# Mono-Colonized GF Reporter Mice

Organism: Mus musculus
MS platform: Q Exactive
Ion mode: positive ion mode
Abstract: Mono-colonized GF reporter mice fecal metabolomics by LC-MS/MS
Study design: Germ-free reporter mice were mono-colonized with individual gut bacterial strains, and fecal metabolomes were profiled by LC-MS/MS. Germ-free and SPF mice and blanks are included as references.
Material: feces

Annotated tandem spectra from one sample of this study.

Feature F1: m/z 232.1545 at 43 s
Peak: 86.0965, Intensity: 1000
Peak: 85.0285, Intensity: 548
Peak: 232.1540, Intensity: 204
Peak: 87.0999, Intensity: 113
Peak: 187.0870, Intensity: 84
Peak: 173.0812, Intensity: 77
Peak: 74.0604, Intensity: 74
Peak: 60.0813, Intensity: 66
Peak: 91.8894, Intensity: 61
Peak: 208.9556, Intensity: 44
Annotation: CAR 4:0, C11H21NO4, [M+H]+; acylcarnitine by its class-specific fragments.
Assigned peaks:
  m/z 60.0813 C3H10N+ (C8H12O4 lost)
  m/z 74.0604 C3H8NO+ (C8H14O3 lost)
  m/z 85.0285 C4H5O2+ (C7H17NO2 lost)
  m/z 86.0965 C5H12N+ (C6H10O4 lost)
  m/z 173.0812 C8H13O4+ (C3H9N lost)
  m/z 232.1540 C11H22NO4+ precursor

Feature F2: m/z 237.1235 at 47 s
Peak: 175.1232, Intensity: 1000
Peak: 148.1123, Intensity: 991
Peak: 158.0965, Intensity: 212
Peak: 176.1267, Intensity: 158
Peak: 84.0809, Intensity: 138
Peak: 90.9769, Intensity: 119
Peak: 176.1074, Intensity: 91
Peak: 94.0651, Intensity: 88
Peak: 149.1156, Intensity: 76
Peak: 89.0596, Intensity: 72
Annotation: The ion is C12H17N2O3+.
Chance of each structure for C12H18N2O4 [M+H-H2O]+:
  0.15 pyrraline, NC(CCCCn1c(C=O)ccc1CO)C(=O)O
  0.85 not listed
Assigned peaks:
  m/z 84.0809 C5H10N+ (C7H7NO3 lost)
  m/z 94.0651 C6H8N+ (C6H9NO3 lost)
  m/z 148.1123 C10H14N+ (C2H3NO3 lost)
  m/z 158.0965 C11H12N+ (CH5NO3 lost)
  m/z 175.1232 C11H15N2+ (CH2O3 lost)
  m/z 176.1074 C11H14NO+ (CH3NO2 lost)

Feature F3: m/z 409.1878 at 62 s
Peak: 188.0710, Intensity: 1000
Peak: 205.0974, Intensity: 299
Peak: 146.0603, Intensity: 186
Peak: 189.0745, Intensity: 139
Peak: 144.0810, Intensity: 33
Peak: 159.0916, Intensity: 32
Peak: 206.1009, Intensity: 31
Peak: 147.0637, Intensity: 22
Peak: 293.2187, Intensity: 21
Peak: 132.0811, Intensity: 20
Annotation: The ion is C22H25N4O4+. Likely class: Indoles and derivatives.
Chance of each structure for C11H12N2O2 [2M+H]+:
  0.30 Tryptophan, NC(Cc1c[nH]c2ccccc12)C(=O)O
  0.70 not listed
Assigned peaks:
  m/z 146.0603 C9H8NO+
  m/z 188.0710 C11H10NO2+
  m/z 205.0974 C11H13N2O2+

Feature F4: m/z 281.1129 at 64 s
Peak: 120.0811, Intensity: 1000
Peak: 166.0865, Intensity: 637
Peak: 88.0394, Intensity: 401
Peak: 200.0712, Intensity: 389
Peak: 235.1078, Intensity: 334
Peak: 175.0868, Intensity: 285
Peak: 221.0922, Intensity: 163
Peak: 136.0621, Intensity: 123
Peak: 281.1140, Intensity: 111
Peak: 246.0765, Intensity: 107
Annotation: Asp-Phe, C13H16N2O5, [M+H]+, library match (level 2). SMILES NC(CC(=O)O)C(=O)NC(Cc1ccccc1)C(=O)O. Class: Organic acids and derivatives / Carboxylic acids and derivatives.
Assigned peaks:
  m/z 88.0394 C3H6NO2+ (C10H11NO3 lost)
  m/z 120.0811 C8H10N+ phenylalanine immonium
  m/z 166.0865 C9H12NO2+ (*NC(Cc1ccccc1)C(=O)O)
  m/z 175.0868 C10H11N2O+ (C3H6O4 lost)
  m/z 200.0712 C12H10NO2+ (CH7NO3 lost)
  m/z 221.0922 C11H13N2O3+ (*C(N)C(=O)NC(Cc1ccccc1)C(=O)O)
  m/z 235.1078 C12H15N2O3+ (CH2O2 lost)
  m/z 246.0765 C13H12NO4+ (H2O + NH3 lost)
  m/z 281.1140 C13H17N2O5+ precursor

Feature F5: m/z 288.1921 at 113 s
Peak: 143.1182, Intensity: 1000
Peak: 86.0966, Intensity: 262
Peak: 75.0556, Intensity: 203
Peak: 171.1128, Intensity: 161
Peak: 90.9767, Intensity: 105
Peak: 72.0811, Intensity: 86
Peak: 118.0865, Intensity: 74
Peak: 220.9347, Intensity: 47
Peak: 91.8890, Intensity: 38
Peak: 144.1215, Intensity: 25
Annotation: Likely formula C13H25N3O4 ([M+H]+, ion C13H26N3O4+).
Chance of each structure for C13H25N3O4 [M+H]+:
  0.23 Gly-Ile-Val, CCC(C)C(NC(=O)CN)C(=O)NC(C(=O)O)C(C)C
  0.07 Gly-Leu-Val, CC(C)CC(NC(=O)CN)C(=O)NC(C(=O)O)C(C)C
  0.70 not listed
Assigned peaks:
  m/z 72.0811 C4H10N+
  m/z 75.0556 C2H7N2O+
  m/z 86.0966 C5H12N+
  m/z 118.0865 C5H12NO2+ (C8H14N2O2 lost)
  m/z 143.1182 C7H15N2O+ (C6H11NO3 lost)
  m/z 171.1128 C8H15N2O2+ (C5H11NO2 lost)

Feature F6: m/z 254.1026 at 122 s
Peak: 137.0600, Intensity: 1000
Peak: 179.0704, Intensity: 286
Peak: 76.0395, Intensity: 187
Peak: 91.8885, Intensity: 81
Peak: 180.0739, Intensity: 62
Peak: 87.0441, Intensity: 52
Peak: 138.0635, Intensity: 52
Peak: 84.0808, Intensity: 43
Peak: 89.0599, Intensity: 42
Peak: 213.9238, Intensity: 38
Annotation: Likely formula C12H15NO5 ([M+H]+, ion C12H16NO5+). Likely class: Carboxylic acids and derivatives.
Chance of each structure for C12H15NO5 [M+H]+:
  0.15 2-[3-(4-hydroxy-3-methoxyphenyl)propanoylamino]acetic acid, COc1cc(CCC(=O)NCC(=O)O)ccc1O (in silico)
  0.85 not listed
Assigned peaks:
  m/z 76.0395 C2H6NO2+ (C10H10O3 lost)
  m/z 84.0808 C5H10N+ (C7H6O5 lost)
  m/z 87.0441 C4H7O2+ (C8H9NO3 lost)
  m/z 89.0599 C4H9O2+ (C8H7NO3 lost)
  m/z 137.0600 C8H9O2+ (C4H7NO3 lost)
  m/z 179.0704 C10H11O3+ (C2H5NO2 lost)

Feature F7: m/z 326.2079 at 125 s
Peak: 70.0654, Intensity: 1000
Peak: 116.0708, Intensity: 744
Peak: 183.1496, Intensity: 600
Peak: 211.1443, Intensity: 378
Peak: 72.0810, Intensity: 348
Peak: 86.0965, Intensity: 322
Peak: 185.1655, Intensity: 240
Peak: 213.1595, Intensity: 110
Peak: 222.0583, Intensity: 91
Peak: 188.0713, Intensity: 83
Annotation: Likely formula C16H27N3O4 ([M+H]+, ion C16H28N3O4+). Likely class: Carboxylic acids and derivatives.
Chance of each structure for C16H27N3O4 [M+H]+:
  0.21 Pro-Leu-Pro, CC(C)CC(NC(=O)C1CCCN1)C(=O)N1CCCC1C(=O)O
  0.18 Pro-Ile-Pro, CCC(C)C(NC(=O)C1CCCN1)C(=O)N1CCCC1C(=O)O
  0.61 not listed
Assigned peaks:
  m/z 70.0654 C4H8N+
  m/z 72.0810 C4H10N+
  m/z 86.0965 C5H12N+
  m/z 116.0708 C5H10NO2+
  m/z 183.1496 C10H19N2O+ (C6H9NO3 lost)
  m/z 185.1655 C10H21N2O+ (C6H7NO3 lost)
  m/z 211.1443 C11H19N2O2+ (C5H9NO2 lost)
  m/z 213.1595 C11H21N2O2+ (C5H7NO2 lost)

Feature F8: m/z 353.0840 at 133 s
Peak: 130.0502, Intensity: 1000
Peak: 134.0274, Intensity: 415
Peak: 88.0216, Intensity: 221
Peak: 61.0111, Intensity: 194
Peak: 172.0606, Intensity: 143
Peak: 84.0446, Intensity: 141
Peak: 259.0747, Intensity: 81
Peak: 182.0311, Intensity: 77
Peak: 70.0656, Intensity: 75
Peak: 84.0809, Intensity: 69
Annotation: Likely formula C12H20N2O6S2 ([M+H]+, ion C12H21N2O6S2+). Likely class: Carboxylic acids and derivatives.
Chance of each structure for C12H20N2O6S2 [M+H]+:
  0.17 CSCSCC(NC(=O)CCC(NC(C)=O)C(=O)O)C(=O)O (in silico)
  0.83 not listed
Assigned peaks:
  m/z 61.0111 C2H5S+
  m/z 70.0656 C4H8N+
  m/z 84.0446 C4H6NO+
  m/z 84.0809 C5H10N+
  m/z 88.0216 C3H6NS+
  m/z 130.0502 C5H8NO3+
  m/z 134.0274 C4H8NO2S+
  m/z 172.0606 C7H10NO4+ (C5H11NO2S2 lost)
  m/z 182.0311 C5H12NO2S2+ (C7H9NO4 lost)
  m/z 259.0747 C10H15N2O4S+ (C2H6O2S lost)

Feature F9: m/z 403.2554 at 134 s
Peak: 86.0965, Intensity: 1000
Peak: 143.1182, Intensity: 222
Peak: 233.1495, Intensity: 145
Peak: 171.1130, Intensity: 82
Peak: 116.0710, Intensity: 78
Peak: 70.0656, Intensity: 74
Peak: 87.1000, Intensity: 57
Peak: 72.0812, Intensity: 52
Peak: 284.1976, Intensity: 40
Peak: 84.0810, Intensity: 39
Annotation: Likely formula C18H34N4O6 ([M+H]+, ion C18H35N4O6+).
Assigned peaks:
  m/z 70.0656 C4H8N+
  m/z 72.0812 C4H10N+
  m/z 86.0965 C5H12N+
  m/z 116.0710 C5H10NO2+
  m/z 143.1182 C7H15N2O+
  m/z 171.1130 C8H15N2O2+
  m/z 233.1495 C10H21N2O4+ (C8H14N2O2 lost)

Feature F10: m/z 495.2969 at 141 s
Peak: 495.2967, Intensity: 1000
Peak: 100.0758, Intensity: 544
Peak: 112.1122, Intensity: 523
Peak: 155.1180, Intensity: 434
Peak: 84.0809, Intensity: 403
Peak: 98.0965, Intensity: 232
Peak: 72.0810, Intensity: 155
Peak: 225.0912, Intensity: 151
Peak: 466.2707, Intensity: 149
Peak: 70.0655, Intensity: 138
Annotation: Likely formula C28H38N4O4 ([M+H]+, ion C28H39N4O4+).
Chance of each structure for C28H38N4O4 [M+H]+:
  0.17 O=C1CC2NCCCNCCCCN(CCCN1)C(=O)CCc1ccc(O)c(c1)Oc1ccc2cc1 (in silico)
  0.03 O=C1CC2NCCCNCCCCN(CCCN1)C(=O)C(Cc1ccc(O)cc1)c1cc2ccc1O (in silico)
  0.80 not listed
Assigned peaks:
  m/z 70.0655 C4H8N+
  m/z 72.0810 C4H10N+
  m/z 84.0809 C5H10N+
  m/z 98.0965 C6H12N+
  m/z 100.0758 C5H10NO+
  m/z 112.1122 C7H14N+
  m/z 155.1180 C8H15N2O+
  m/z 225.0912 C15H13O2+
  m/z 466.2707 C27H36N3O4+ (CH3N lost)
  m/z 495.2967 C28H39N4O4+ precursor

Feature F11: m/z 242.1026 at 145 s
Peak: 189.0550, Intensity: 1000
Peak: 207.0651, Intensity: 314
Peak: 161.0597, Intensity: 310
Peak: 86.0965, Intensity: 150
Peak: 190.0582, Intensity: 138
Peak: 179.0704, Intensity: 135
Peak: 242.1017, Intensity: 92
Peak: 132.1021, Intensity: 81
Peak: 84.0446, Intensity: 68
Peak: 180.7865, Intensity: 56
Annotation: The ion is C11H16NO5+.
Assigned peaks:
  m/z 161.0597 C10H9O2+ (CH7NO3 lost)
  m/z 179.0704 C10H11O3+ (CH5NO2 lost)
  m/z 189.0550 C11H9O3+ (2 H2O + NH3 lost)
  m/z 207.0651 C11H11O4+ (H2O + NH3 lost)
  m/z 242.1017 C11H16NO5+ precursor

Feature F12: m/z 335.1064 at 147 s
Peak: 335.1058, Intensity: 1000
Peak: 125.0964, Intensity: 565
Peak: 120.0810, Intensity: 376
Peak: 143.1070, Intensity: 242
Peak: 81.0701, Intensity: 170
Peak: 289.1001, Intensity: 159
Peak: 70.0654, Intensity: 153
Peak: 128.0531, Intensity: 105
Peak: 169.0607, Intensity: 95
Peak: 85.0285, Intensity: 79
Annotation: Likely formula C16H18N2O4S ([M+H]+, ion C16H19N2O4S+).
Assigned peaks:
  m/z 70.0654 C4H8N+
  m/z 81.0701 C6H9+
  m/z 85.0285 C4H5O2+
  m/z 120.0810 C8H10N+
  m/z 125.0964 C8H13O+
  m/z 128.0531 C6H10NS+
  m/z 143.1070 C8H15O2+ (C8H4N2O2S lost)
  m/z 169.0607 C7H9N2O3+ (C9H10OS lost)
  m/z 289.1001 C15H17N2O2S+ (CH2O2 lost)
  m/z 335.1058 C16H19N2O4S+ precursor

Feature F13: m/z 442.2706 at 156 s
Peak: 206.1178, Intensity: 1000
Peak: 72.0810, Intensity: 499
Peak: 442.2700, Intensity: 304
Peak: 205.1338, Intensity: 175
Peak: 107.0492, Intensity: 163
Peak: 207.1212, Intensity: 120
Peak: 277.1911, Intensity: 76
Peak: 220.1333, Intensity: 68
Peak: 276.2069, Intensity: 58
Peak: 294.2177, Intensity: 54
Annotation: Likely formula C25H35N3O4 ([M+H]+, ion C25H36N3O4+). Likely class: Phenols.
Chance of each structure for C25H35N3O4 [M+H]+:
  0.17 NCCCCN(CCCNC(=O)CCc1ccc(O)cc1)C(=O)CCc1ccc(O)cc1 (in silico)
  0.03 O=C(CCc1ccc(O)cc1)NCCCCNCCCNC(=O)CCc1ccc(O)cc1 (in silico)
  0.80 not listed
Assigned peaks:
  m/z 72.0810 C4H10N+
  m/z 107.0492 C7H7O+
  m/z 205.1338 C12H17N2O+
  m/z 206.1178 C12H16NO2+
  m/z 220.1333 C13H18NO2+
  m/z 276.2069 C16H26N3O+ (C9H10O3 lost)
  m/z 277.1911 C16H25N2O2+ (C9H11NO2 lost)
  m/z 294.2177 C16H28N3O2+ (C9H8O2 lost)
  m/z 442.2700 C25H36N3O4+ precursor

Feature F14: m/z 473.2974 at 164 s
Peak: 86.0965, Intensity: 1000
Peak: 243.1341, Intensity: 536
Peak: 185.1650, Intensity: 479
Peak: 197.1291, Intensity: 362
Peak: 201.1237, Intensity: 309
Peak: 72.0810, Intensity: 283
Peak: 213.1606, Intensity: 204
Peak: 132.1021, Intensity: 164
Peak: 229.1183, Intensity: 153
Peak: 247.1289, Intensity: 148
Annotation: Likely formula C22H40N4O7 ([M+H]+, ion C22H41N4O7+).
Assigned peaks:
  m/z 72.0810 C4H10N+
  m/z 86.0965 C5H12N+
  m/z 132.1021 C6H14NO2+
  m/z 185.1650 C10H21N2O+
  m/z 197.1291 C10H17N2O2+
  m/z 201.1237 C9H17N2O3+
  m/z 213.1606 C11H21N2O2+
  m/z 229.1183 C10H17N2O4+
  m/z 243.1341 C11H19N2O4+
  m/z 247.1289 C10H19N2O5+

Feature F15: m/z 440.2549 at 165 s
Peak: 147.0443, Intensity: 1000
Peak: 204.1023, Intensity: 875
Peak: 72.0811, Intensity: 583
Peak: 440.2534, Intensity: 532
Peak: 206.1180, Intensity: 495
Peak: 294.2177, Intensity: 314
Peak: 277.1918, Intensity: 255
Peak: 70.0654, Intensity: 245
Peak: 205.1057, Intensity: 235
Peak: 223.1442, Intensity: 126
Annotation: Likely formula C25H33N3O4 ([M+H]+, ion C25H34N3O4+).
Chance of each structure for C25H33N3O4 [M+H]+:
  0.14 O=C(C=Cc1ccc(O)cc1)NCCCCNCCCNC(=O)CCc1ccc(O)cc1 (in silico)
  0.86 not listed
Assigned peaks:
  m/z 70.0654 C4H8N+
  m/z 72.0811 C4H10N+
  m/z 147.0443 C9H7O2+
  m/z 204.1023 C12H14NO2+
  m/z 206.1180 C12H16NO2+
  m/z 223.1442 C12H19N2O2+
  m/z 277.1918 C16H25N2O2+ (C9H9NO2 lost)
  m/z 294.2177 C16H28N3O2+ (C9H6O2 lost)
  m/z 440.2534 C25H34N3O4+ precursor

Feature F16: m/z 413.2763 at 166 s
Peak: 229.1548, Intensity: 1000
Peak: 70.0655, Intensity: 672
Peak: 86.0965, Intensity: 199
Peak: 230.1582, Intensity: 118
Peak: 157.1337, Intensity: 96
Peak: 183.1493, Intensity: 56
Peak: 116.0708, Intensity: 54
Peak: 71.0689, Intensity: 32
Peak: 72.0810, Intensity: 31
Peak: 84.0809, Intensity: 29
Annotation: Likely formula C20H36N4O5 ([M+H]+, ion C20H37N4O5+). Likely class: Polypeptides.
Assigned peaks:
  m/z 70.0655 C4H8N+
  m/z 86.0965 C5H12N+
  m/z 116.0708 C5H10NO2+
  m/z 157.1337 C8H17N2O+
  m/z 183.1493 C10H19N2O+
  m/z 229.1548 C11H21N2O3+ (C9H16N2O2 lost)

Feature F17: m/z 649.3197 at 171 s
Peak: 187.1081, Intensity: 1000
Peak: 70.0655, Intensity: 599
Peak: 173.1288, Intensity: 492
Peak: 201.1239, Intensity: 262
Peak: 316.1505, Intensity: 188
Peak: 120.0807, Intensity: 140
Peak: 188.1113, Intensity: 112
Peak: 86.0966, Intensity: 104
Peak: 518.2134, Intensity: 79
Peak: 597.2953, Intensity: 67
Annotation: Likely formula C30H44N6O10 ([M+H]+, ion C30H45N6O10+).
Chance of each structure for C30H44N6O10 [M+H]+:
  0.17 CC(C)CC(NC(=O)C(N)CO)C(=O)NC(CC(=O)O)C(=O)NC(Cc1ccccc1)C(=O)N1CCCC1C(=O)NC(C)C(=O)O (in silico)
  0.83 not listed
Assigned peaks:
  m/z 70.0655 C4H8N+
  m/z 86.0966 C5H12N+
  m/z 120.0807 C8H10N+
  m/z 173.1288 C8H17N2O2+
  m/z 187.1081 C8H15N2O3+
  m/z 201.1239 C9H17N2O3+
  m/z 316.1505 C13H22N3O6+
  m/z 518.2134 C25H32N3O9+ (C5H13N3O lost)

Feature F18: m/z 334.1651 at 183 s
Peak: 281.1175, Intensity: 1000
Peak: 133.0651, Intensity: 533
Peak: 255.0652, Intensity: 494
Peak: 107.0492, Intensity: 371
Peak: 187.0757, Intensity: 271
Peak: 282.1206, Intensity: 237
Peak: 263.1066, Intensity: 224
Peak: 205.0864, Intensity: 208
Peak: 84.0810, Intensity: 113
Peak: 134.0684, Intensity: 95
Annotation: Likely formula C18H20O5 ([M+NH4]+, ion C18H24NO5+).
Assigned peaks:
  m/z 107.0492 C7H7O+
  m/z 133.0651 C9H9O+
  m/z 187.0757 C12H11O2+ (C6H13NO3 lost)
  m/z 205.0864 C12H13O3+ (C6H11NO2 lost)
  m/z 263.1066 C18H15O2+ (H9NO3 lost)
  m/z 281.1175 C18H17O3+ (2 H2O + NH3 lost)

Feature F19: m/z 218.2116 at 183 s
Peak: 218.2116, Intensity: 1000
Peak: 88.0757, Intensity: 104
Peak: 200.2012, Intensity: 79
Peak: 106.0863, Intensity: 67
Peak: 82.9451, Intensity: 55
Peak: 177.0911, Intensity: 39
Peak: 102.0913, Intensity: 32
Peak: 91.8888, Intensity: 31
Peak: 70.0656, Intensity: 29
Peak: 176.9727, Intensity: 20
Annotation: The ion is C12H28NO2+.
Assigned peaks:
  m/z 200.2012 C12H26NO+ (H2O lost)
  m/z 218.2116 C12H28NO2+ precursor

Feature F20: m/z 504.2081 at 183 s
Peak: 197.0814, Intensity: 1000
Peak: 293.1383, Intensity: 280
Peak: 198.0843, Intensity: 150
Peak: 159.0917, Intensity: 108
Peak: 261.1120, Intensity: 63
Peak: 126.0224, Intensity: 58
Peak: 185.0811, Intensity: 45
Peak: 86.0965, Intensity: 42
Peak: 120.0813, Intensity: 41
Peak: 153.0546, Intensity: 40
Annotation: Likely formula C22H30O12 ([M+NH4]+, ion C22H34NO12+).
Assigned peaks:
  m/z 153.0546 C8H9O3+
  m/z 185.0811 C9H13O4+
  m/z 197.0814 C10H13O4+
  m/z 261.1120 C15H17O4+
  m/z 293.1383 C16H21O5+

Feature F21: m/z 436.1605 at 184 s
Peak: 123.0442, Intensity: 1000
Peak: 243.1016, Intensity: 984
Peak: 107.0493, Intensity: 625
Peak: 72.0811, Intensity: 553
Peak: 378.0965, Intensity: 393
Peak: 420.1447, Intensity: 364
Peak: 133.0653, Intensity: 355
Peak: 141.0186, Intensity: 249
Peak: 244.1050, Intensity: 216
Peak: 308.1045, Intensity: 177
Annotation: The ion is C21H26NO9+.
Assigned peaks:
  m/z 107.0493 C7H7O+
  m/z 123.0442 C7H7O2+
  m/z 133.0653 C9H9O+
  m/z 141.0186 C6H5O4+
  m/z 243.1016 C15H15O3+ (C6H11NO6 lost)
  m/z 308.1045 C19H16O4+•

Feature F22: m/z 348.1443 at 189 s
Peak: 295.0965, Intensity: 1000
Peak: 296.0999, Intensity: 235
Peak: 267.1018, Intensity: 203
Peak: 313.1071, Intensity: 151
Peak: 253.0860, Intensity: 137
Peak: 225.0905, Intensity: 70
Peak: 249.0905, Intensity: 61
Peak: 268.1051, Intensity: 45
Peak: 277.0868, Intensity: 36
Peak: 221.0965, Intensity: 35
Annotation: Likely formula C18H18O6 ([M+NH4]+, ion C18H22NO6+).
Chance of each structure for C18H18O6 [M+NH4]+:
  0.09 O=C(O)CCc1ccc(Oc2cc(CCC(=O)O)ccc2O)cc1
  0.08 O=C(O)CCc1ccc(O)c(-c2cc(CCC(=O)O)ccc2O)c1
  0.03 O=C(O)CC(c1cccc(O)c1)C(CC(=O)O)c1cccc(O)c1 (in silico)
  0.80 not listed
Assigned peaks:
  m/z 225.0905 C15H13O2+ (C3H9NO4 lost)
  m/z 249.0905 C17H13O2+ (CH9NO4 lost)
  m/z 253.0860 C16H13O3+ (C2H9NO3 lost)
  m/z 267.1018 C17H15O3+ (CH7NO3 lost)
  m/z 295.0965 C18H15O4+ (2 H2O + NH3 lost)
  m/z 313.1071 C18H17O5+ (H2O + NH3 lost)

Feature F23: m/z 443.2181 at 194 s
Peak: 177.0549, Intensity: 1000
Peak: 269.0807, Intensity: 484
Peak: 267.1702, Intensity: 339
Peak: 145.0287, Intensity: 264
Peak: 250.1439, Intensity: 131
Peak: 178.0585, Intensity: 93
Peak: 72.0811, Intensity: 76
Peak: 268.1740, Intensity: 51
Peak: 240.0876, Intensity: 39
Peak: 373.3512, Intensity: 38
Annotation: The ion is C24H31N2O6+. Likely class: Cinnamic acids and derivatives.
Assigned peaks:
  m/z 72.0811 C4H10N+
  m/z 145.0287 C9H5O2+
  m/z 177.0549 C10H9O3+
  m/z 250.1439 C14H20NO3+ (C10H11NO3 lost)
  m/z 267.1702 C14H23N2O3+ (C10H8O3 lost)
  m/z 269.0807 C16H13O4+ (C8H18N2O2 lost)

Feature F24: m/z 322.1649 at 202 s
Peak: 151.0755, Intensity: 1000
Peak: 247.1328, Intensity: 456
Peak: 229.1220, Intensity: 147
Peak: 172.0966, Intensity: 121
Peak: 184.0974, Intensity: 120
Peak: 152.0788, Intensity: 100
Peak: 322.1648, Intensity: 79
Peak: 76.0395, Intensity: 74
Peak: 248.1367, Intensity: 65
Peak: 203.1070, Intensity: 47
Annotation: Likely formula C17H23NO5 ([M+H]+, ion C17H24NO5+). Likely class: Carboxylic acids and derivatives.
Chance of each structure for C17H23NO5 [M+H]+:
  0.22 Cc1c(O)cc2c(c1C)OC(C)(CCC(=O)NCC(=O)O)CC2 (in silico)
  0.78 not listed
Assigned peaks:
  m/z 76.0395 C2H6NO2+
  m/z 151.0755 C9H11O2+ (C8H13NO3 lost)
  m/z 172.0966 C8H14NO3+ (C9H10O2 lost)
  m/z 184.0974 C9H14NO3+ (C8H10O2 lost)
  m/z 203.1070 C13H15O2+ (C4H9NO3 lost)
  m/z 229.1220 C15H17O2+ (C2H7NO3 lost)
  m/z 247.1328 C15H19O3+ (C2H5NO2 lost)
  m/z 322.1648 C17H24NO5+ precursor

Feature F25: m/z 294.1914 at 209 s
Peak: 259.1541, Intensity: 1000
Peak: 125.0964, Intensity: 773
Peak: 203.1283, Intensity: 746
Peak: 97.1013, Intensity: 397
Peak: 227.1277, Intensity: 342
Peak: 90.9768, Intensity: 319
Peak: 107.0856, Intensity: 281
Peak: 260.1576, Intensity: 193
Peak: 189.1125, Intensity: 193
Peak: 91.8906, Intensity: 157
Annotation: Likely formula C13H24O6 ([M+NH4]+, ion C13H28NO6+).
Chance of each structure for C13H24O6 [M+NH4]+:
  0.09 9-O-(2,3-dihydroxypropyl) 1-O-methyl nonanedioate, COC(=O)CCCCCCCC(=O)OCC(O)CO (in silico)
  0.03 COC(=O)CCCCCCCC(=O)OC(CO)CO (in silico)
  0.88 not listed
Assigned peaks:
  m/z 97.1013 C7H13+ (C6H15NO6 lost)
  m/z 107.0856 C8H11+ (C5H17NO6 lost)
  m/z 125.0964 C8H13O+ (C5H15NO5 lost)
  m/z 189.1125 C9H17O4+ (C4H11NO2 lost)
  m/z 203.1283 C10H19O4+ (C3H9NO2 lost)
  m/z 227.1277 C12H19O4+ (CH9NO2 lost)
  m/z 259.1541 C13H23O5+ (H2O + NH3 lost)

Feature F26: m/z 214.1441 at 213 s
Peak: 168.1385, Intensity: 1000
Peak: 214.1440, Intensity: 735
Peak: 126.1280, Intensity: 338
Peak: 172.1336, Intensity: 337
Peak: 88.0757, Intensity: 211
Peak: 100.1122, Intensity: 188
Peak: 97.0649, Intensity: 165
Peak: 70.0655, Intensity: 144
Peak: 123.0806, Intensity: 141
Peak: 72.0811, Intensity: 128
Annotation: Likely formula C11H19NO3 ([M+H]+, ion C11H20NO3+). Likely class: Carboxylic acids and derivatives.
Chance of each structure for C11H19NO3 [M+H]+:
  0.13 2-(hex-2-enoylamino)-3-methylbutanoic acid, CCCC=CC(=O)NC(C(=O)O)C(C)C (in silico)
  0.11 4-methyl-2-[[(Z)-4-oxopent-2-en-2-yl]amino]pentanoic acid, CC(=O)C=C(C)NC(CC(C)C)C(=O)O
  0.76 not listed
Assigned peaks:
  m/z 70.0655 C4H8N+ (C7H12O3 lost)
  m/z 72.0811 C4H10N+ (C7H10O3 lost)
  m/z 88.0757 C4H10NO+ (C7H10O2 lost)
  m/z 97.0649 C6H9O+ (C5H11NO2 lost)
  m/z 100.1122 C6H14N+ (C5H6O3 lost)
  m/z 123.0806 C8H11O+ (C3H9NO2 lost)
  m/z 126.1280 C8H16N+ (C3H4O3 lost)
  m/z 168.1385 C10H18NO+ (CH2O2 lost)
  m/z 172.1336 C9H18NO2+ (C2H2O lost)
  m/z 214.1440 C11H20NO3+ precursor

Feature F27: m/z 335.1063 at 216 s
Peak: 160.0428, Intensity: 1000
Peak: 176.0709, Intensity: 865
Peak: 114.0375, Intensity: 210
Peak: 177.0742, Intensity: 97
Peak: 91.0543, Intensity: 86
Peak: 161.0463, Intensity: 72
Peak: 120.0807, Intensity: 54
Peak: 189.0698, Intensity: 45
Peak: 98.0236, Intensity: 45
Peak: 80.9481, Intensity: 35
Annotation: Putatively Penicillin G (C16H18N2O4S, [M+H]+): CC1(C)SC2C(NC(=O)Cc3ccccc3)C(=O)N2C1C(=O)O. Belongs to Carboxylic acids and derivatives.
Assigned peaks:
  m/z 114.0375 C5H8NS+
  m/z 160.0428 C6H10NO2S+ (C10H9NO2 lost)
  m/z 176.0709 C10H10NO2+ (C6H9NO2S lost)

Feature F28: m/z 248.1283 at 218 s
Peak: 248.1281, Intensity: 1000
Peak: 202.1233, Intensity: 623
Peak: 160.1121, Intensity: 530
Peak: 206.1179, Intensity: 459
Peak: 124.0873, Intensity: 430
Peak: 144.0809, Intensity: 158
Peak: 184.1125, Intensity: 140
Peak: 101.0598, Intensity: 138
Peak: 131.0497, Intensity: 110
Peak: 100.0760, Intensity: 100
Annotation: Likely formula C14H17NO3 ([M+H]+, ion C14H18NO3+). Likely class: Carboxylic acids and derivatives.
Chance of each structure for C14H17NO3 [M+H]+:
  0.44 2-(4-oxopent-2-en-2-ylamino)-3-phenylpropanoic acid, CC(=O)C=C(C)NC(Cc1ccccc1)C(=O)O
  0.56 not listed
Assigned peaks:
  m/z 100.0760 C5H10NO+ (C9H8O2 lost)
  m/z 101.0598 C5H9O2+ (C9H9NO lost)
  m/z 131.0497 C9H7O+ (C5H11NO2 lost)
  m/z 144.0809 C10H10N+ (C4H8O3 lost)
  m/z 160.1121 C11H14N+ (C3H4O3 lost)
  m/z 184.1125 C13H14N+ (CH2O2 + H2O lost)
  m/z 202.1233 C13H16NO+ (CH2O2 lost)
  m/z 206.1179 C12H16NO2+ (C2H2O lost)
  m/z 248.1281 C14H18NO3+ precursor

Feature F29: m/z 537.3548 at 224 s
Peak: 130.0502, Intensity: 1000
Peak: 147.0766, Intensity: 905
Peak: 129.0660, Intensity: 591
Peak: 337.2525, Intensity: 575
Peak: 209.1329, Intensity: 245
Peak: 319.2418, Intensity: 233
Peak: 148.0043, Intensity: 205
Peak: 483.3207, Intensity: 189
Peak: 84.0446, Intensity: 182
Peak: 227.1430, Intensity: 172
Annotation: [M+H]+ of C29H48N2O7: Gln-CA, CC(CCC(=O)NC(CCC(N)=O)C(=O)O)C1CCC2C3C(O)CC4CC(O)CCC4(C)C3CC(O)C12C, or an isomer much like it. Likely class: Steroids and steroid derivatives.
Chance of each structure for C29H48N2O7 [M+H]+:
  0.21 Gln-CA, CC(CCC(=O)NC(CCC(N)=O)C(=O)O)C1CCC2C3C(O)CC4CC(O)CCC4(C)C3CC(O)C12C
  0.79 not listed
Assigned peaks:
  m/z 84.0446 C4H6NO+
  m/z 129.0660 C5H9N2O2+
  m/z 130.0502 C5H8NO3+
  m/z 147.0766 C5H11N2O3+
  m/z 209.1329 C16H17+
  m/z 227.1430 C16H19O+
  m/z 483.3207 C26H45NO7+•

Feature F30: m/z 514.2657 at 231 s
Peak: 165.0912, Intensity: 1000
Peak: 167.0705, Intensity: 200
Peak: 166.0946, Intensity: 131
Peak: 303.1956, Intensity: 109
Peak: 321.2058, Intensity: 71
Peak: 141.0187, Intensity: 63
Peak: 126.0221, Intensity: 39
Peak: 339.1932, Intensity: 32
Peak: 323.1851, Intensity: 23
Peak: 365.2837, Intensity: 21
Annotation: Likely formula C25H36O10 ([M+NH4]+, ion C25H40NO10+). Likely class: Organooxygen compounds.
Chance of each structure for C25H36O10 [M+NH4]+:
  0.16 alpha-CMBHC glucuronide, Cc1c(C)c2c(c(C)c1OC1OC(C(=O)O)C(O)C(O)C1O)CCC(C)(CCCC(C)C(=O)O)O2
  0.84 not listed
Assigned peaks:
  m/z 141.0187 C6H5O4+
  m/z 165.0912 C10H13O2+
  m/z 167.0705 C9H11O3+
  m/z 303.1956 C19H27O3+
  m/z 321.2058 C19H29O4+ (C6H11NO6 lost)
